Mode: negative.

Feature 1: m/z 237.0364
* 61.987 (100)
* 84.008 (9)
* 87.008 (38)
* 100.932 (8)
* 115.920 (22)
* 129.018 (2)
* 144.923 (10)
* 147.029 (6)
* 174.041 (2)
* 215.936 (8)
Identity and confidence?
The ion is C6H9N2O8-. Likely class: Organooxygen compounds. Eluted at 2.2 min. Collision energy 30.

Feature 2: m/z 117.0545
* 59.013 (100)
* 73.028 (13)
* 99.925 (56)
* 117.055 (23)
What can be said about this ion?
The ion is C5H9O3-. Eluted at 1.5 min. Collision energy 30.

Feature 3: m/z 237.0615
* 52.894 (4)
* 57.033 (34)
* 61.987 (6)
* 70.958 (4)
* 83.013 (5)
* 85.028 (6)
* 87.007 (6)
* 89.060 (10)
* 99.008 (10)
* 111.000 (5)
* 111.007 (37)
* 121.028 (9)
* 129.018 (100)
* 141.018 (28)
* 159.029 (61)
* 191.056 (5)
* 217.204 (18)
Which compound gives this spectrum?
The ion is C8H13O8-. Eluted at 1.8 min. Collision energy 30.

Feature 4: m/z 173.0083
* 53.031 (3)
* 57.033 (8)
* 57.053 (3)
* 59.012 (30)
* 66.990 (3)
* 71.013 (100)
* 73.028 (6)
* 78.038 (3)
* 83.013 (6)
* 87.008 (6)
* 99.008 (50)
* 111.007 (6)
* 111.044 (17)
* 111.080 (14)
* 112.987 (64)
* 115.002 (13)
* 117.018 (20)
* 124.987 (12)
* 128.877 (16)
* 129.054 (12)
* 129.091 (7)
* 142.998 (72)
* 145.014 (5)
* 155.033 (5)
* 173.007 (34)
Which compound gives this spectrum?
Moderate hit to Dehydroascorbic acid, O=C1OC(C(O)CO)C(=O)C1=O; C6H6O6 as [M-H]-. The formula is firmer than the structure. Eluted at 1.8 min. Collision energy 30.

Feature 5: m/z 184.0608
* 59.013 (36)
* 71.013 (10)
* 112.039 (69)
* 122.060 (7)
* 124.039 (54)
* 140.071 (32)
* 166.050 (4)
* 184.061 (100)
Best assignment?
The ion is C8H10NO4-. Eluted at 1.6 min. Collision energy 30.

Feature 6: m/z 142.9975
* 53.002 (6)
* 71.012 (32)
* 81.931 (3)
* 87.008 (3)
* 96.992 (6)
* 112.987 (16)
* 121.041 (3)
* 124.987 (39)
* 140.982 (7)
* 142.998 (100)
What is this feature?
Main product ions: 112.987 C4HO4-, 96.992 C4HO3-, 87.008 C3H3O3-, 71.012 C3H3O2-, 53.002 C3HO-. The ion is C5H3O5-. Eluted at 1.5 min. Collision energy 30.

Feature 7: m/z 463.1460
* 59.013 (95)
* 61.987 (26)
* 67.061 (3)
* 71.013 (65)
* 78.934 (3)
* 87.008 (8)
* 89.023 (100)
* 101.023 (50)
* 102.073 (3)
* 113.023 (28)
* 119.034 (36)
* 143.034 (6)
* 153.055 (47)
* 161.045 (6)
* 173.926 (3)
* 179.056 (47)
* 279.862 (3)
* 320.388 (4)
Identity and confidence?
The ion is C19H27O13-. Eluted at 2.1 min. Collision energy 30.

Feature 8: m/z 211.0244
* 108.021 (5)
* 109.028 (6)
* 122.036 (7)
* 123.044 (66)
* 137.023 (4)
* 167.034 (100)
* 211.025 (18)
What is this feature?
Assigned ions: 167.034 C8H7O4-, 137.023 C7H5O3-, 123.044 C7H7O2-, 109.028 C6H5O2-. C9H7O6-; most likely C9H8O6 as [M-H]-. No structure assigned. Likely class: Benzene and substituted derivatives. Eluted at 3.1 min. Collision energy 30.
Possible structures for C9H8O6 [M-H]- (probability): 4-(carboxymethyl)-2,5-dihydroxybenzoic acid, O=C(O)Cc1cc(O)c(C(=O)O)cc1O, p=35%; O=C(O)C(C(=O)O)c1ccc(O)c(O)c1 (in silico), p=6%; 2-(carboxymethyl)-4,5-dihydroxybenzoic acid, O=C(O)Cc1cc(O)c(O)cc1C(=O)O, p=5%; none of these, p=54%

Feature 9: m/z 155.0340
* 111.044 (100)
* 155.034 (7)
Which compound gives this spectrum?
The ion is C7H7O4-. This ion alone may not settle the call. Eluted at 1.5 min. Collision energy 30.

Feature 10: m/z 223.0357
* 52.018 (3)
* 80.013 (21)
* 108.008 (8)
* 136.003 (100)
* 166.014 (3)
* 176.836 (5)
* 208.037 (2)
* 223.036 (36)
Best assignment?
Tentative composition C9H7N2O5-. Eluted at 1.9 min. Collision energy 30.

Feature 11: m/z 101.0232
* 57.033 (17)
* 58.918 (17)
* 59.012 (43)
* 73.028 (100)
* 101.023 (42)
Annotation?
The ion is C4H5O3-. Eluted at 1.5 min. Collision energy 30.

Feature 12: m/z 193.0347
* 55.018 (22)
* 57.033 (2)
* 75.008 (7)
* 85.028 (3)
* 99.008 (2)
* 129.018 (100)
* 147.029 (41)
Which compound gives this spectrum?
Fragment formulas: 147.029 C5H7O5-, 129.018 C5H5O4-, 55.018 C3H3O-. The ion is C6H9O7-. Eluted at 1.9 min. Collision energy 30.

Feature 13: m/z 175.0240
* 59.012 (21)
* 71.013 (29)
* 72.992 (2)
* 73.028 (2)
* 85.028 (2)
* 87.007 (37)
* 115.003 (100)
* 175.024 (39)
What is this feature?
Characteristic ions: 59.012 acetate or sugar cross-ring ion. Putatively Ascorbic acid (C6H8O6, [M-H]-): O=C1OC(C(O)CO)C(O)=C1O The isomer OCC(O)c1oc(O)c(O)c1O fits about as well. Eluted at 2.8 min. Collision energy 30.

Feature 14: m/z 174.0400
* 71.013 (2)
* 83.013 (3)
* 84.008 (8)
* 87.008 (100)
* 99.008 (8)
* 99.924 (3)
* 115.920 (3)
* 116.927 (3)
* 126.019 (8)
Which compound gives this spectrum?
Main product ions: 126.019 C5H4NO3-, 87.008 C3H3O3-, 84.008 C3H2NO2-. Tentative composition C6H8NO5-. Eluted at 2.3 min. Collision energy 30.

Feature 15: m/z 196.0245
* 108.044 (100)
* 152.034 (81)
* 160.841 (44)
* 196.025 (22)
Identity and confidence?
C8H6NO5-; most likely C8H7NO5 as [M-H]-. No structure assigned. Eluted at 1.7 min. Collision energy 30.
Possible structures for C8H7NO5 [M-H]- (probability): Ichiba acid, Cc1ncc(C(=O)O)c(C(=O)O)c1O, p=38%; 2-amino-5-hydroxybenzene-1,3-dicarboxylic acid, Nc1c(C(=O)O)cc(O)cc1C(=O)O, p=13%; 5-amino-2-hydroxybenzene-1,3-dicarboxylic acid, Nc1cc(C(=O)O)c(O)c(C(=O)O)c1, p=5%; 2-amino-5-hydroxyterephthalic acid, Nc1cc(C(=O)O)c(O)cc1C(=O)O, p=3%; none of these, p=41%

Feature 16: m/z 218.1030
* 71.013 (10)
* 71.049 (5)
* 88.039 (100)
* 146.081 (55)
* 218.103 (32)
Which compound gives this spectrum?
Fragment formulas: 146.081 C6H12NO3-, 88.039 C3H6NO2-, 71.049 C4H7O-, 71.013 C3H3O2-. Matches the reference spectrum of pantothenic acid. Formula C9H17NO5, ion [M-H]-, structure CC(C)(CO)C(O)C(=O)NCCC(=O)O. Belongs to Organic oxygen compounds > Organooxygen compounds. Eluted at 3.3 min. Collision energy 30.

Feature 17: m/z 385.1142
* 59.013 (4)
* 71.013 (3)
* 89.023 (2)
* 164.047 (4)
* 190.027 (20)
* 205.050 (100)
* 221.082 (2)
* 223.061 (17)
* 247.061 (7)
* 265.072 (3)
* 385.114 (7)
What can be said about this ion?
C17H21O10-; most likely C17H22O10 as [M-H]-. No structure assigned. Likely class: Cinnamic acids and derivatives. Eluted at 2.9 min. Collision energy 30.
Possible structures for C17H22O10 [M-H]- (probability): Sinapoylhexoside, COc1cc(C=CC(=O)OC2OC(CO)C(O)C(O)C2O)cc(OC)c1O, p=22%; COc1cc(C=CC(=O)OC2C(O)OC(CO)C(O)C2O)cc(OC)c1O (in silico), p=12%; COc1cc(C=CC(=O)OC2C(O)C(O)OC(CO)C2O)cc(OC)c1O, p=4%; COc1cc(C=CC(=O)OCC2OC(O)C(O)C(O)C2O)cc(OC)c1O, p=3%; none of these, p=59%

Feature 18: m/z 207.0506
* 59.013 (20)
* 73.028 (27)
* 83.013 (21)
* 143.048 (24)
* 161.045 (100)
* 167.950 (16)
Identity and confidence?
The ion is C7H11O7-. Eluted at 1.9 min. Collision energy 30.

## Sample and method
Sample origin: Arabidopsis thaliana
Instrument: Thermo Q Exactive HF hybrid Orbitrap
Method: HILIC amide, negative mode
Material: plant tissue
Title: Arabidopsis Nit1 knockout metabolomics
Repository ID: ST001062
